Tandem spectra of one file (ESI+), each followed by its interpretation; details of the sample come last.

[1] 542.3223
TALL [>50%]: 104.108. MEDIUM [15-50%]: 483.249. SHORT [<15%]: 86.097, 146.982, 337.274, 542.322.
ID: Composition C26H50NNaO7P+; not identified further. Class: Glycerophospholipids. It comes off at 545 s.
Peaks: m/z 86.097 C5H12N+ | m/z 104.108 C5H14NO+ | m/z 146.982 C2H5NaO4P+ | m/z 483.249 C23H41NaO7P+ loss of C3H9N | m/z 542.322 precursor

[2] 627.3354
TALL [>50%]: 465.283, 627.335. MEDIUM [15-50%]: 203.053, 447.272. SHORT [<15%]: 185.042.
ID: Likely formula C30H52O12 ([M+Na]+, ion C30H52NaO12+). It comes off at 547 s.
Peaks: m/z 185.042 C6H10NaO5+ | m/z 203.053 C6H12NaO6+ | m/z 447.272 C24H40NaO6+ loss of C6H12O6 | m/z 465.283 C24H42NaO7+ loss of C6H10O5 | m/z 627.335 precursor
Possible structures for C30H52O12 [M+Na]+ (probability): CCCCCC=CCC=CCCCCCCCC(=O)OCC1(OC2OC(CO)C(O)C(O)C2O)OC(CO)C(O)C1O: 0.17 | CCCCCC=CCC=CCCCCCCCC(=O)OCC1OC(CO)(OC2OC(CO)C(O)C(O)C2O)C(O)C1O: 0.05 | CCCCCC=CCC=CCCCCCCCC(=O)C1(O)C(O)C(CO)OC(OC2(CO)OC(CO)C(O)C2O)C1O: 0.04 | CCCCCC=CCC=CCCCCCCCC(=O)OCC1OC(OC2(CO)OC(CO)C(O)C2O)C(O)C(O)C1O: 0.04 | CCCCCC=CCC=CCCCCCCCC(=O)OC1C(O)C(CO)OC1(CO)OC1OC(CO)C(O)C(O)C1O: 0.03 | none of these: 0.67

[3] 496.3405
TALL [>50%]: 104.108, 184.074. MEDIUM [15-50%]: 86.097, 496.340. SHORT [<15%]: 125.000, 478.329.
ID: Fragments are those of a lysophosphatidylcholine. Mass fits LPC 16:0, C24H50NO7P, as [M+H]+. The spectrum gives chain length, not branching or attachment site. It comes off at 552 s.
Peaks: m/z 86.097 C5H12N+ | m/z 104.108 C5H14NO+ | m/z 125.000 C2H6O4P+ | m/z 184.074 C5H15NO4P+ | m/z 478.329 C24H49NO6P+ loss of H2O | m/z 496.340 precursor

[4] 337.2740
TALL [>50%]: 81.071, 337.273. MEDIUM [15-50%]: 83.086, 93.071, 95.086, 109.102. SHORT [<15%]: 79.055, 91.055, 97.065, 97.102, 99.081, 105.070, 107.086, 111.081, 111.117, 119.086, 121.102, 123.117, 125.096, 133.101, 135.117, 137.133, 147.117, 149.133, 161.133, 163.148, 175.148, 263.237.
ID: Composition C21H37O3+; not identified further. It comes off at 546 s.
Peaks: m/z 79.055 C6H7+ | m/z 81.071 C6H9+ | m/z 83.086 C6H11+ | m/z 91.055 C7H7+ | m/z 93.071 C7H9+ | m/z 95.086 C7H11+ | m/z 97.065 C6H9O+ | m/z 97.102 C7H13+ | m/z 99.081 C6H11O+ | m/z 105.070 C8H9+ | m/z 107.086 C8H11+ | m/z 109.102 C8H13+ | m/z 111.081 C7H11O+ | m/z 111.117 C8H15+ | m/z 119.086 C9H11+ | m/z 121.102 C9H13+ | m/z 123.117 C9H15+ | m/z 125.096 C8H13O+ | m/z 133.101 C10H13+ | m/z 135.117 C10H15+ | m/z 137.133 C10H17+ | m/z 147.117 C11H15+ loss of C10H22O3 | m/z 149.133 C11H17+ loss of C10H20O3 | m/z 161.133 C12H17+ loss of C9H20O3 | m/z 163.148 C12H19+ loss of C9H18O3 | m/z 175.148 C13H19+ loss of C8H18O3 | m/z 263.237 C18H31O+ loss of C3H6O2 | m/z 337.273 precursor

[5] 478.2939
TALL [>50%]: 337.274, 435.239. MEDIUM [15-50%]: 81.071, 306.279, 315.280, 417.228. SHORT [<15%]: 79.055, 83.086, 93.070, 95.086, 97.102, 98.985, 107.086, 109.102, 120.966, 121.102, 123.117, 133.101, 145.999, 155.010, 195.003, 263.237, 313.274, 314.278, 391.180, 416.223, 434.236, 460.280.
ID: LPE 18:2, C23H44NO7P, [M+H]+; lysophosphatidylethanolamine by its class-specific fragments. Double-bond position and branching are not determined. It comes off at 549 s.
Peaks: m/z 79.055 C6H7+ | m/z 81.071 C6H9+ | m/z 83.086 C6H11+ | m/z 93.070 C7H9+ | m/z 95.086 C7H11+ | m/z 107.086 C8H11+ | m/z 109.102 C8H13+ | m/z 121.102 C9H13+ | m/z 123.117 C9H15+ | m/z 133.101 C10H13+ | m/z 155.010 C3H8O5P+ | m/z 263.237 C18H31O+ | m/z 306.279 C20H36NO+ loss of C3H9O6P | m/z 313.274 C19H37O3+ loss of C4H8NO4P | m/z 337.274 C21H37O3+ loss of C2H8NO4P | m/z 417.228 C20H36NO6P+•

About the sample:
Sample origin: Mus musculus
Instrument: Q Exactive
Study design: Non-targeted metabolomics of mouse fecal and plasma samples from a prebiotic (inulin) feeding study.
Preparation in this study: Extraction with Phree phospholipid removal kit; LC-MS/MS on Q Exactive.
Treatment: inulin prebiotic
Extract: Phree phospholipid removal kit
Project: Plasma and Fecal Samples
